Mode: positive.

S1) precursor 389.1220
mass=134.105, height=4; mass=150.995, height=4; mass=165.088, height=4; mass=176.982, height=4; mass=197.003, height=8; mass=229.064, height=4 <C17H9O+>; mass=268.068, height=4; mass=269.025, height=4; mass=313.068, height=8 <C17H13O6+ loss of C3H8O2>; mass=315.077, height=7; mass=341.063, height=17 <C18H13O7+ loss of C2H8O>; mass=342.063, height=6; mass=355.087, height=4; mass=357.093, height=5 <C19H17O7+ loss of CH4O>; mass=359.073, height=57 <C18H15O8+ loss of C2H6>; mass=360.075, height=9; mass=374.103, height=25; mass=389.121, height=100 <C20H21O8+ precursor>
Assignment: Likely formula C20H20O8 ([M+H]+, ion C20H21O8+). Eluted at 262 s.
Ranked candidates for C20H20O8 [M+H]+: 5-Demethylnobiletin, COc1ccc(-c2cc(=O)c3c(O)c(OC)c(OC)c(OC)c3o2)cc1OC, p=7%; UNII-8YB4C23QVN, COc1ccc(-c2cc(=O)c3c(OC)c(OC)c(O)c(OC)c3o2)cc1OC, p=4%; none of these, p=89%

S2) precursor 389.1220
mass=121.102, height=2; mass=163.074, height=2 <C10H11O2+>; mass=164.047, height=2; mass=169.008, height=2; mass=197.009, height=3 <C8H5O6+>; mass=316.061, height=3; mass=328.094, height=1; mass=331.081, height=2 <C17H15O7+ loss of C3H6O>; mass=341.062, height=6 <C18H13O7+ loss of C2H8O>; mass=342.066, height=2; mass=344.054, height=3; mass=345.083, height=2; mass=359.075, height=35 <C18H15O8+ loss of C2H6>; mass=360.073, height=3; mass=361.083, height=1; mass=374.096, height=8; mass=375.099, height=2; mass=389.123, height=100 <C20H21O8+ precursor>
Assignment: C20H20O8, [M+H]+: 5-Demethylnobiletin or an isomer (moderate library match). o1c(-c2ccc(OC)c(OC)c2)cc(=O)c2c(O)c(OC)c(OC)c(OC)c12 Could also be 3'-Demethylnobiletin (COc1ccc(-c2cc(=O)c3c(OC)c(OC)c(OC)c(OC)c3o2)cc1O). Eluted at 264 s.

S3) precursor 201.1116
mass=81.070, height=20 <C6H9+>; mass=109.067, height=18; mass=141.065, height=7; mass=141.091, height=100 <C8H13O2+ loss of C2H4O2>; mass=155.066, height=4; mass=169.084, height=54 <C9H13O3+ loss of CH4O>; mass=170.088, height=16; mass=179.087, height=4; mass=181.119, height=4; mass=187.094, height=15 <C9H15O4+ loss of CH2>; mass=201.112, height=8 <C10H17O4+ precursor>
Assignment: Likely formula C10H16O4 ([M+H]+, ion C10H17O4+). Eluted at 273 s.
Ranked candidates for C10H16O4 [M+H]+: dimethyl cyclohexanedicarboxylate, COC(=O)C1CCC(C(=O)OC)CC1, p=21%; dimethyl cyclohexane-1,1-dicarboxylate, COC(=O)C1(C(=O)OC)CCCCC1, p=8%; dimethyl (1R,2R)-cyclohexane-1,2-dicarboxylate, COC(=O)C1CCCCC1C(=O)OC, p=4%; dimethyl 3-methylcyclopentane-1,1-dicarboxylate, COC(=O)C1(C(=O)OC)CCC(C)C1, p=4%; none of these, p=63%

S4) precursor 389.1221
mass=139.040, height=4; mass=167.998, height=8; mass=177.117, height=4; mass=183.029, height=9 <C8H7O5+>; mass=186.012, height=4; mass=211.021, height=8 <C9H7O6+>; mass=229.141, height=4; mass=247.055, height=3; mass=269.128, height=4; mass=330.071, height=4; mass=340.036, height=4; mass=344.054, height=6; mass=359.074, height=69 <C18H15O8+ loss of C2H6>; mass=360.076, height=16; mass=374.104, height=8; mass=375.098, height=7; mass=387.222, height=5; mass=389.124, height=100 <C20H21O8+ precursor>
Assignment: Likely formula C20H20O8 ([M+H]+, ion C20H21O8+). Eluted at 276 s.

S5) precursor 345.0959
mass=148.032, height=1; mass=148.054, height=3; mass=181.014, height=1 <C8H5O5+>; mass=256.070, height=2; mass=258.050, height=2; mass=261.070, height=2; mass=286.043, height=3; mass=300.062, height=2; mass=301.070, height=7 <C16H13O6+ loss of C2H4O>; mass=302.072, height=3; mass=313.061, height=2; mass=314.038, height=2; mass=315.046, height=1 <C16H11O7+ loss of C2H6>; mass=316.055, height=2; mass=329.064, height=12 <C17H13O7+ loss of CH4>; mass=330.069, height=21; mass=331.076, height=4; mass=345.096, height=100 <C18H17O7+ precursor>
Assignment: Likely formula C18H16O7 ([M+H]+, ion C18H17O7+). Eluted at 306 s.
Ranked candidates for C18H16O7 [M+H]+: COc1cc2oc(-c3ccc(O)c(O)c3)c(C)c(=O)c2c(O)c1OC, p=7%; Cirsilineol, COc1cc(-c2cc(=O)c3c(O)c(OC)c(OC)cc3o2)ccc1O, p=6%; Tambulin, COc1ccc(-c2oc3c(OC)c(OC)cc(O)c3c(=O)c2O)cc1, p=4%; COc1cc(O)c2c(=O)c(C)c(-c3ccc(O)c(O)c3)oc2c1OC, p=4%; none of these, p=79%

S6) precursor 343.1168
mass=153.017, height=1 <C7H5O4+>; mass=253.084, height=1 <C16H13O3+ loss of C3H6O3>; mass=281.079, height=2 <C17H13O4+ loss of C2H6O2>; mass=282.087, height=3; mass=284.066, height=1; mass=285.074, height=5 <C16H13O5+ loss of C3H6O>; mass=297.075, height=6 <C17H13O5+ loss of C2H6O>; mass=298.079, height=1; mass=299.090, height=6 <C17H15O5+ loss of C2H4O>; mass=309.074, height=3 <C18H13O5+ loss of CH6O>; mass=310.082, height=3; mass=311.053, height=1; mass=311.089, height=2 <C18H15O5+ loss of CH4O>; mass=313.070, height=21 <C17H13O6+ loss of C2H6>; mass=314.073, height=3; mass=327.085, height=6 <C18H15O6+ loss of CH4>; mass=328.093, height=5; mass=343.117, height=100 <C19H19O6+ precursor>
Assignment: Scutellarein tetramethyl ether, C19H18O6, [M+H]+, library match (level 2). SMILES COc1ccc(-c2cc(=O)c3c(OC)c(OC)c(OC)cc3o2)cc1. Eluted at 318 s.

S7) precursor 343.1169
mass=181.014, height=1 <C8H5O5+>; mass=253.083, height=1 <C16H13O3+ loss of C3H6O3>; mass=267.064, height=1 <C16H11O4+ loss of C3H8O2>; mass=281.080, height=3 <C17H13O4+ loss of C2H6O2>; mass=282.087, height=4; mass=285.075, height=5 <C16H13O5+ loss of C3H6O>; mass=297.075, height=6 <C17H13O5+ loss of C2H6O>; mass=298.080, height=1; mass=299.092, height=7 <C17H15O5+ loss of C2H4O>; mass=309.075, height=3 <C18H13O5+ loss of CH6O>; mass=310.082, height=3; mass=311.053, height=1; mass=311.089, height=2 <C18H15O5+ loss of CH4O>; mass=313.070, height=20 <C17H13O6+ loss of C2H6>; mass=314.074, height=2; mass=327.086, height=5 <C18H15O6+ loss of CH4>; mass=328.093, height=5; mass=343.117, height=100 <C19H19O6+ precursor>
Assignment: Neutral formula C19H18O6 ([M+H]+); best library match Scutellarein tetramethyl ether, SMILES COc1ccc(-c2cc(=O)c3c(OC)c(OC)c(OC)cc3o2)cc1. Eluted at 319 s.

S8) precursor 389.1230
mass=273.039, height=2 <C14H9O6+>; mass=285.075, height=2 <C16H13O5+>; mass=288.062, height=2; mass=301.029, height=2; mass=313.072, height=9 <C17H13O6+ loss of C3H8O2>; mass=314.075, height=2; mass=327.089, height=2; mass=328.092, height=5; mass=331.081, height=23 <C17H15O7+ loss of C3H6O>; mass=332.084, height=6; mass=341.064, height=2 <C18H13O7+ loss of C2H8O>; mass=355.082, height=2 <C19H15O7+ loss of CH6O>; mass=356.087, height=10; mass=357.092, height=2; mass=359.075, height=4 <C18H15O8+ loss of C2H6>; mass=373.092, height=2 <C19H17O8+ loss of CH4>; mass=374.097, height=6; mass=389.123, height=100 <C20H21O8+ precursor>
Assignment: Tentative: Artemetin (C20H20O8, [M+H]+), COc1ccc(-c2oc3cc(OC)c(OC)c(O)c3c(=O)c2OC)cc1OC, or a close isomer. Eluted at 320 s.

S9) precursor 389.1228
mass=273.035, height=1; mass=285.079, height=1; mass=288.059, height=2; mass=301.031, height=1; mass=313.068, height=6 <C17H13O6+ loss of C3H8O2>; mass=314.071, height=1; mass=316.062, height=1; mass=328.094, height=2; mass=331.081, height=13 <C17H15O7+ loss of C3H6O>; mass=332.081, height=2; mass=341.065, height=2 <C18H13O7+ loss of C2H8O>; mass=342.071, height=1; mass=356.088, height=8; mass=357.088, height=2; mass=359.075, height=3 <C18H15O8+ loss of C2H6>; mass=373.088, height=1 <C19H17O8+ loss of CH4>; mass=374.100, height=4; mass=389.123, height=100 <C20H21O8+ precursor>
Assignment: Level 3: C20H20O8 | [M+H]+ | Artemetin or isomer | COc1ccc(-c2oc3cc(OC)c(OC)c(O)c3c(=O)c2OC)cc1OC. Eluted at 321 s.

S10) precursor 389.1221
mass=273.036, height=2 <C14H9O6+>; mass=287.059, height=1; mass=288.059, height=2; mass=313.069, height=6 <C17H13O6+ loss of C3H8O2>; mass=315.078, height=1; mass=316.057, height=2; mass=328.091, height=2; mass=329.096, height=1; mass=331.081, height=16 <C17H15O7+ loss of C3H6O>; mass=332.083, height=3; mass=341.064, height=2 <C18H13O7+ loss of C2H8O>; mass=355.079, height=2 <C19H15O7+ loss of CH6O>; mass=356.088, height=7; mass=357.094, height=2; mass=359.071, height=3 <C18H15O8+ loss of C2H6>; mass=373.090, height=1 <C19H17O8+ loss of CH4>; mass=374.100, height=4; mass=389.122, height=100 <C20H21O8+ precursor>
Assignment: Ion formula C20H21O8+; adduct and structure open. Eluted at 322 s.

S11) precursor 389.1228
mass=273.027, height=2; mass=285.079, height=1; mass=287.060, height=1; mass=288.062, height=2; mass=298.086, height=2; mass=313.071, height=4 <C17H13O6+ loss of C3H8O2>; mass=316.063, height=2; mass=328.094, height=3; mass=331.080, height=18 <C17H15O7+ loss of C3H6O>; mass=332.081, height=3; mass=341.067, height=2 <C18H13O7+ loss of C2H8O>; mass=356.088, height=8; mass=357.091, height=3; mass=359.078, height=4 <C18H15O8+ loss of C2H6>; mass=373.089, height=1 <C19H17O8+ loss of CH4>; mass=374.096, height=6; mass=375.104, height=2 <C19H19O8+ loss of CH2>; mass=389.123, height=100 <C20H21O8+ precursor>
Assignment: Artemetin, COc1ccc(-c2oc3cc(OC)c(OC)c(O)c3c(=O)c2OC)cc1OC or a close isomer (C20H20O8, [M+H]+). Eluted at 323 s.
Ranked candidates for C20H20O8 [M+H]+: Artemetin, COc1ccc(-c2oc3cc(OC)c(OC)c(O)c3c(=O)c2OC)cc1OC, p=21%; none of these, p=79%

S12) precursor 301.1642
mass=107.085, height=39 <C8H11+>; mass=135.080, height=93 <C9H11O+>; mass=136.084, height=8; mass=153.090, height=7 <C9H13O2+>; mass=163.074, height=92 <C10H11O2+>; mass=164.078, height=15; mass=167.104, height=23; mass=181.122, height=83 <C11H17O2+>; mass=182.127, height=12; mass=191.108, height=21; mass=195.101, height=18 <C11H15O3+>; mass=209.117, height=38 <C12H17O3+ loss of C3H8O3>; mass=227.129, height=9 <C12H19O4+ loss of C3H6O2>; mass=241.144, height=100 <C13H21O4+ loss of C2H4O2>; mass=242.145, height=31; mass=255.124, height=7 <C13H19O5+ loss of C2H6O>; mass=269.139, height=50 <C14H21O5+ loss of CH4O>; mass=270.141, height=9
Assignment: Likely formula C15H24O6 ([M+H]+, ion C15H25O6+). Eluted at 339 s.

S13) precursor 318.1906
mass=107.085, height=22 <C8H11+>; mass=115.052, height=4 <C9H7+>; mass=135.079, height=64 <C9H11O+>; mass=163.074, height=91 <C10H11O2+>; mass=164.078, height=9; mass=167.105, height=19 <C10H15O2+>; mass=177.093, height=6; mass=181.121, height=73 <C11H17O2+>; mass=182.121, height=8; mass=191.108, height=11 <C12H15O2+>; mass=195.099, height=14; mass=209.114, height=18 <C12H17O3+>; mass=227.124, height=5; mass=241.142, height=70 <C13H21O4+ loss of C2H7NO2>; mass=242.143, height=12; mass=255.123, height=7 <C13H19O5+ loss of C2H9NO>; mass=269.138, height=100 <C14H21O5+ loss of CH7NO>; mass=270.138, height=20
Assignment: Likely formula C15H24O6 ([M+NH4]+, ion C15H28NO6+). Eluted at 340 s.

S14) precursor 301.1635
mass=107.085, height=56 <C8H11+>; mass=135.079, height=86 <C9H11O+>; mass=136.083, height=6; mass=153.091, height=6 <C9H13O2+>; mass=163.076, height=100 <C10H11O2+>; mass=164.069, height=6; mass=167.106, height=16 <C10H15O2+>; mass=181.121, height=78 <C11H17O2+>; mass=182.126, height=9; mass=191.106, height=15 <C12H15O2+>; mass=195.100, height=19 <C11H15O3+>; mass=209.115, height=45 <C12H17O3+ loss of C3H8O3>; mass=210.119, height=7; mass=227.131, height=5; mass=241.142, height=84 <C13H21O4+ loss of C2H4O2>; mass=242.144, height=24; mass=269.137, height=33 <C14H21O5+ loss of CH4O>; mass=270.140, height=10
Assignment: Likely formula C15H24O6 ([M+H]+, ion C15H25O6+). Eluted at 342 s.

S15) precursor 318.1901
mass=107.085, height=32 <C8H11+>; mass=117.069, height=4 <C9H9+>; mass=135.080, height=47 <C9H11O+>; mass=139.111, height=4 <C9H15O+>; mass=163.074, height=65 <C10H11O2+>; mass=164.079, height=7; mass=167.105, height=8 <C10H15O2+>; mass=181.121, height=53 <C11H17O2+>; mass=191.107, height=7 <C12H15O2+>; mass=195.098, height=10; mass=209.117, height=22 <C12H17O3+>; mass=227.129, height=5; mass=239.165, height=7 <C14H23O3+ loss of CH5NO3>; mass=241.143, height=58 <C13H21O4+ loss of C2H7NO2>; mass=242.144, height=11; mass=255.118, height=12; mass=269.137, height=100 <C14H21O5+ loss of CH7NO>; mass=270.138, height=19
Assignment: Likely formula C15H24O6 ([M+NH4]+, ion C15H28NO6+). Eluted at 342 s.

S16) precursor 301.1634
mass=107.086, height=24 <C8H11+>; mass=117.068, height=9 <C9H9+>; mass=118.074, height=9; mass=119.084, height=10 <C9H11+>; mass=135.079, height=36 <C9H11O+>; mass=163.076, height=80; mass=167.111, height=21; mass=181.122, height=100 <C11H17O2+>; mass=182.122, height=13; mass=195.104, height=24; mass=209.117, height=18 <C12H17O3+ loss of C3H8O3>; mass=210.121, height=15; mass=227.122, height=9; mass=241.141, height=82 <C13H21O4+ loss of C2H4O2>; mass=242.143, height=10; mass=269.135, height=63 <C14H21O5+ loss of CH4O>; mass=270.140, height=21; mass=289.870, height=9
Assignment: Likely formula C15H24O6 ([M+H]+, ion C15H25O6+). Eluted at 343 s.

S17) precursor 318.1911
mass=107.083, height=23; mass=117.068, height=6 <C9H9+>; mass=125.101, height=6; mass=135.080, height=68 <C9H11O+>; mass=163.074, height=89 <C10H11O2+>; mass=164.079, height=10; mass=167.106, height=21 <C10H15O2+>; mass=177.090, height=7; mass=181.122, height=63 <C11H17O2+>; mass=191.104, height=9 <C12H15O2+>; mass=195.100, height=18; mass=209.115, height=21 <C12H17O3+>; mass=210.117, height=6; mass=227.127, height=6 <C12H19O4+ loss of C3H9NO2>; mass=241.142, height=68 <C13H21O4+ loss of C2H7NO2>; mass=255.125, height=13; mass=269.137, height=100 <C14H21O5+ loss of CH7NO>; mass=270.139, height=19
Assignment: Likely formula C15H24O6 ([M+NH4]+, ion C15H28NO6+). Eluted at 347 s.

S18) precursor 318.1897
mass=107.084, height=16; mass=135.080, height=48 <C9H11O+>; mass=163.074, height=63 <C10H11O2+>; mass=164.076, height=5; mass=167.105, height=12 <C10H15O2+>; mass=181.122, height=60 <C11H17O2+>; mass=182.124, height=3; mass=191.105, height=6 <C12H15O2+>; mass=195.100, height=11; mass=209.118, height=23 <C12H17O3+>; mass=227.130, height=3; mass=241.142, height=55 <C13H21O4+ loss of C2H7NO2>; mass=242.143, height=11; mass=269.138, height=100 <C14H21O5+ loss of CH7NO>; mass=270.141, height=12; mass=271.139, height=4; mass=301.167, height=4
Assignment: Likely formula C15H24O6 ([M+NH4]+, ion C15H28NO6+). Eluted at 348 s.

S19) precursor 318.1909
mass=107.083, height=9; mass=135.080, height=26 <C9H11O+>; mass=137.094, height=4; mass=163.075, height=29 <C10H11O2+>; mass=164.079, height=4; mass=167.106, height=11 <C10H15O2+>; mass=181.121, height=31 <C11H17O2+>; mass=182.125, height=9; mass=191.104, height=7 <C12H15O2+>; mass=195.102, height=11; mass=209.118, height=19 <C12H17O3+>; mass=227.125, height=4; mass=241.145, height=55 <C13H21O4+ loss of C2H7NO2>; mass=242.148, height=5; mass=255.121, height=6 <C13H19O5+ loss of C2H9NO>; mass=269.138, height=100 <C14H21O5+ loss of CH7NO>; mass=270.141, height=15; mass=301.165, height=5 <C15H25O6+ loss of NH3>
Assignment: Likely formula C15H24O6 ([M+NH4]+, ion C15H28NO6+). Eluted at 349 s.

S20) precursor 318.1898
mass=121.064, height=11 <C8H9O+>; mass=139.073, height=4; mass=149.059, height=42 <C9H9O2+>; mass=150.061, height=4; mass=153.091, height=3; mass=167.105, height=20 <C10H15O2+>; mass=181.087, height=4; mass=195.102, height=35; mass=223.104, height=3; mass=227.097, height=3; mass=227.125, height=11 <C12H19O4+ loss of C3H9NO2>; mass=241.143, height=48 <C13H21O4+ loss of C2H7NO2>; mass=242.148, height=7; mass=255.122, height=18 <C13H19O5+ loss of C2H9NO>; mass=256.128, height=8; mass=269.137, height=100 <C14H21O5+ loss of CH7NO>; mass=270.145, height=8; mass=301.165, height=4 <C15H25O6+ loss of NH3>
Assignment: Likely formula C15H24O6 ([M+NH4]+, ion C15H28NO6+). Eluted at 354 s.

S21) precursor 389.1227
mass=163.075, height=1 <C10H11O2+>; mass=169.013, height=2 <C7H5O5+>; mass=197.007, height=3 <C8H5O6+>; mass=227.052, height=1; mass=316.059, height=1; mass=331.082, height=2 <C17H15O7+ loss of C3H6O>; mass=341.065, height=9 <C18H13O7+ loss of C2H8O>; mass=342.067, height=2; mass=343.043, height=1; mass=344.051, height=1; mass=345.097, height=1 <C18H17O7+ loss of C2H4O>; mass=356.088, height=2; mass=359.076, height=22 <C18H15O8+ loss of C2H6>; mass=360.079, height=4; mass=361.079, height=1; mass=373.094, height=2; mass=374.099, height=5; mass=389.123, height=100 <C20H21O8+ precursor>
Assignment: Level 2: 5-Demethylnobiletin | C20H20O8 | [M+H]+ | COc1ccc(-c2cc(=O)c3c(O)c(OC)c(OC)c(OC)c3o2)cc1OC. Eluted at 361 s.

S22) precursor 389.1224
mass=163.074, height=1 <C10H11O2+>; mass=169.011, height=1 <C7H5O5+>; mass=197.006, height=3 <C8H5O6+>; mass=316.052, height=1; mass=328.095, height=1; mass=331.080, height=1 <C17H15O7+ loss of C3H6O>; mass=341.065, height=6 <C18H13O7+ loss of C2H8O>; mass=342.067, height=2; mass=343.044, height=1; mass=344.051, height=1; mass=356.089, height=2; mass=359.075, height=22 <C18H15O8+ loss of C2H6>; mass=360.079, height=3; mass=373.090, height=2 <C19H17O8+ loss of CH4>; mass=374.099, height=4; mass=389.122, height=100 <C20H21O8+ precursor>
Assignment: [M+H]+ of 5-Demethylnobiletin (C20H20O8); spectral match. COc1ccc(-c2cc(=O)c3c(O)c(OC)c(OC)c(OC)c3o2)cc1OC. Eluted at 362 s.

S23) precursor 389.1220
mass=163.075, height=1 <C10H11O2+>; mass=169.013, height=1 <C7H5O5+>; mass=197.005, height=2 <C8H5O6+>; mass=316.054, height=1; mass=326.046, height=1; mass=331.080, height=1 <C17H15O7+ loss of C3H6O>; mass=341.064, height=6 <C18H13O7+ loss of C2H8O>; mass=342.065, height=1; mass=343.041, height=1; mass=344.053, height=1; mass=356.085, height=1; mass=359.074, height=22 <C18H15O8+ loss of C2H6>; mass=360.078, height=4; mass=373.092, height=2 <C19H17O8+ loss of CH4>; mass=374.098, height=3; mass=389.122, height=100 <C20H21O8+ precursor>
Assignment: [M+H]+ of 5-Demethylnobiletin (C20H20O8); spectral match. COc1ccc(-c2cc(=O)c3c(O)c(OC)c(OC)c(OC)c3o2)cc1OC. Eluted at 363 s.

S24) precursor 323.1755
mass=92.058, height=9; mass=99.043, height=6 <C5H7O2+>; mass=105.072, height=10; mass=119.084, height=7 <C9H11+>; mass=131.085, height=9 <C10H11+>; mass=161.130, height=100 <C12H17+>; mass=162.133, height=25; mass=163.051, height=28 <C8H7N2O2+>; mass=164.076, height=6; mass=177.020, height=8; mass=257.025, height=8; mass=267.114, height=29 <C16H15N2O2+ loss of C4H8>; mass=268.119, height=9; mass=284.106, height=6; mass=295.877, height=7; mass=317.177, height=6; mass=320.971, height=8; mass=323.172, height=44
Assignment: Likely formula C20H22N2O2 ([M+H]+, ion C20H23N2O2+). Eluted at 400 s.
Ranked candidates for C20H22N2O2 [M+H]+: 4-[2-(4-tert-butylphenyl)ethoxy]-1H-quinazolin-2-one, CC(C)(C)c1ccc(CCOc2nc(=O)[nH]c3ccccc23)cc1, p=10%; CC(C)(C)c1ccc(CCOc2ncnc3cc(O)ccc23)cc1 (in silico), p=5%; CC(C)(C)c1ccc(CCn2c(=O)[nH]c3ccccc3c2=O)cc1 (in silico), p=3%; none of these, p=82%

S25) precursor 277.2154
mass=79.054, height=21 <C6H7+>; mass=81.069, height=6 <C6H9+>; mass=83.088, height=5; mass=93.070, height=20 <C7H9+>; mass=95.084, height=5; mass=107.081, height=5; mass=109.094, height=6; mass=121.101, height=14 <C9H13+>; mass=133.101, height=6 <C10H13+>; mass=135.117, height=33 <C10H15+>; mass=136.121, height=6; mass=139.113, height=5; mass=147.115, height=4; mass=149.133, height=12 <C11H17+>; mass=160.978, height=4; mass=199.145, height=6; mass=256.079, height=4; mass=277.215, height=100 <C18H29O2+ precursor>
Assignment: Ion formula C18H29O2+; adduct and structure open. Eluted at 410 s.

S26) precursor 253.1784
mass=79.051, height=21; mass=81.072, height=8; mass=83.048, height=19 <C5H7O+>; mass=91.054, height=10 <C7H7+>; mass=93.067, height=11; mass=95.052, height=8; mass=105.069, height=13 <C8H9+>; mass=107.085, height=12 <C8H11+>; mass=129.070, height=11 <C10H9+>; mass=147.115, height=38 <C11H15+>; mass=148.120, height=11; mass=161.133, height=15 <C12H17+ loss of C3H8O3>; mass=166.094, height=9; mass=171.116, height=19 <C13H15+ loss of C2H10O3>; mass=172.118, height=15; mass=189.123, height=8; mass=207.138, height=100 <C13H19O2+ loss of C2H6O>; mass=208.140, height=14
Assignment: Ion formula C15H25O3+; adduct and structure open. Eluted at 425 s.

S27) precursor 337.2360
mass=95.050, height=35 <C6H7O+>; mass=99.043, height=16 <C5H7O2+>; mass=109.065, height=14 <C7H9O+>; mass=113.059, height=80 <C6H9O2+>; mass=121.101, height=17 <C9H13+>; mass=135.080, height=34 <C9H11O+>; mass=141.099, height=14; mass=201.077, height=11; mass=215.149, height=15; mass=217.149, height=14; mass=262.003, height=13; mass=273.188, height=43; mass=274.179, height=14; mass=291.193, height=100 <C18H27O3+ loss of C2H6O>; mass=292.200, height=21; mass=319.228, height=22 <C20H31O3+ loss of H2O>; mass=335.229, height=14; mass=337.238, height=17 <C20H33O4+ precursor>
Assignment: Ion formula C20H33O4+; adduct and structure open. Eluted at 430 s.

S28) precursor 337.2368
mass=81.070, height=6 <C6H9+>; mass=85.064, height=6 <C5H9O+>; mass=95.049, height=6 <C6H7O+>; mass=97.065, height=3; mass=109.064, height=15 <C7H9O+>; mass=113.060, height=46 <C6H9O2+>; mass=114.063, height=4; mass=121.101, height=3; mass=133.101, height=7 <C10H13+>; mass=135.080, height=7 <C9H11O+>; mass=145.103, height=5; mass=201.128, height=3; mass=245.189, height=3; mass=273.186, height=31 <C18H25O2+ loss of C2H8O2>; mass=274.178, height=4; mass=291.195, height=100 <C18H27O3+ loss of C2H6O>; mass=292.198, height=23; mass=319.228, height=23 <C20H31O3+ loss of H2O>
Assignment: Ion formula C20H33O4+; adduct and structure open. Eluted at 431 s.

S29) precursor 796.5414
mass=89.060, height=12 <C4H9O2+>; mass=121.065, height=3 <C8H9O+>; mass=133.086, height=10 <C6H13O3+>; mass=134.089, height=3; mass=147.075, height=5; mass=149.094, height=3 <C10H13O+>; mass=165.094, height=4; mass=177.116, height=3; mass=209.115, height=3 <C12H17O3+>; mass=233.190, height=24 <C16H25O+>; mass=234.190, height=3; mass=271.154, height=3 <C14H23O5+>; mass=277.214, height=25 <C18H29O2+>; mass=278.215, height=5; mass=353.220, height=3; mass=779.520, height=15; mass=780.510, height=10 <C39H74NO14+ loss of CH4>; mass=796.544, height=100 <C40H78NO14+ precursor>
Assignment: Ion formula C40H78NO14+; adduct and structure open. Eluted at 457 s.

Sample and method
Organism or sample type: Citrus sinensis
Instrument: maXis 4G
Extract: ethanol (100%)
Material: leaf
Study: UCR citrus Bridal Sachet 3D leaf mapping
